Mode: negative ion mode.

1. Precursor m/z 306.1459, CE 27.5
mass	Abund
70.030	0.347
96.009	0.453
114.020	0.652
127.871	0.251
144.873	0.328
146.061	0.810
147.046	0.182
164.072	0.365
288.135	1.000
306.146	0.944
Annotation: C15H20N3O4-; most likely C15H21N3O4 as [M-H]-. No structure assigned. Class: Carboxylic acids and derivatives. Confidence 0.96.
Peak formulas, by exact mass: 70.030 C3H4NO-; 96.009 C4H2NO2-; 114.020 C4H4NO3- (loss of C11H16N2O); 146.061 C9H8NO- (loss of C6H12N2O3); 147.046 C9H7O2- (loss of C6H13N3O2); 164.072 C9H10NO2- (loss of C6H10N2O2); 288.135 C15H18N3O3- (loss of H2O); 306.146 C15H20N3O4- precursor
Candidates for C15H21N3O4 [M-H]-, with the chance of each: CN(C)C(Cc1ccccc1)C(=O)NC(CC(N)=O)C(=O)O (in silico): 0.16; not listed: 0.84

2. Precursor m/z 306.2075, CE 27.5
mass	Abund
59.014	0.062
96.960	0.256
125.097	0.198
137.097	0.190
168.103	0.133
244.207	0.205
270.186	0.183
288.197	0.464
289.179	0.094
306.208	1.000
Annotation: C18H28NO3-; most likely C18H29NO3 as [M-H]-. No structure assigned. Confidence 0.98.
Peak formulas, by exact mass: 59.014 C2H3O2-; 125.097 C8H13O- (loss of C10H15NO2); 137.097 C9H13O- (loss of C9H15NO2); 168.103 C9H14NO2- (loss of C9H14O); 244.207 C17H26N- (loss of CH2O3); 270.186 C18H24NO- (loss of 2 H2O); 288.197 C18H26NO2- (loss of H2O); 306.208 C18H28NO3- precursor
Candidates for C18H29NO3 [M-H]-, with the chance of each: CCC=CCC=CC=CC(CCCCCCCC(=O)O)=NO (in silico): 0.19; O=CCCCCC=CCC1=C(CCCCCCCC(=O)O)N1 (in silico): 0.03; not listed: 0.78

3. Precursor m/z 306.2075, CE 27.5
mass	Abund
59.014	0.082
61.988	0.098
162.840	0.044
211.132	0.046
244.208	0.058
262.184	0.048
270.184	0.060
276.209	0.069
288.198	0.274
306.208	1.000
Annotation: The ion is C18H28NO3-. Confidence 0.99.
Peak formulas, by exact mass: 59.014 C2H3O2-; 244.208 C17H26N- (loss of CH2O3); 288.198 C18H26NO2- (loss of H2O); 306.208 C18H28NO3- precursor

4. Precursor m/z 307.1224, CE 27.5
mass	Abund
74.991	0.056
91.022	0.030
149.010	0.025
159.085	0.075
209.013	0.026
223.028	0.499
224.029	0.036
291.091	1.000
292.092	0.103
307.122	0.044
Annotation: Formula only (level 4): C13H24O6S, [M-H]-.
Peak formulas, by exact mass: 74.991 C2H3OS-; 159.085 C8H15OS- (loss of C5H8O5); 223.028 C7H11O6S- (loss of C6H12); 291.091 C12H19O6S- (loss of CH4); 307.122 C13H23O6S- precursor

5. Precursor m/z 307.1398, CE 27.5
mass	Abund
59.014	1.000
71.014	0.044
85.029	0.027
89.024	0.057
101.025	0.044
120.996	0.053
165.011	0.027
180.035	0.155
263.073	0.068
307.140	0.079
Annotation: C13H23O8-; most likely C13H24O8 as [M-H]-. No structure assigned. Class: Fatty Acyls. Confidence 0.95.
Peak formulas, by exact mass: 59.014 C2H3O2-; 71.014 C3H3O2-; 89.024 C3H5O3-; 101.025 C4H5O3-; 307.140 C13H23O8- precursor

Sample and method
Organism listed for the study: Sagittaria trifolia
Instrument: Q Exactive
Title: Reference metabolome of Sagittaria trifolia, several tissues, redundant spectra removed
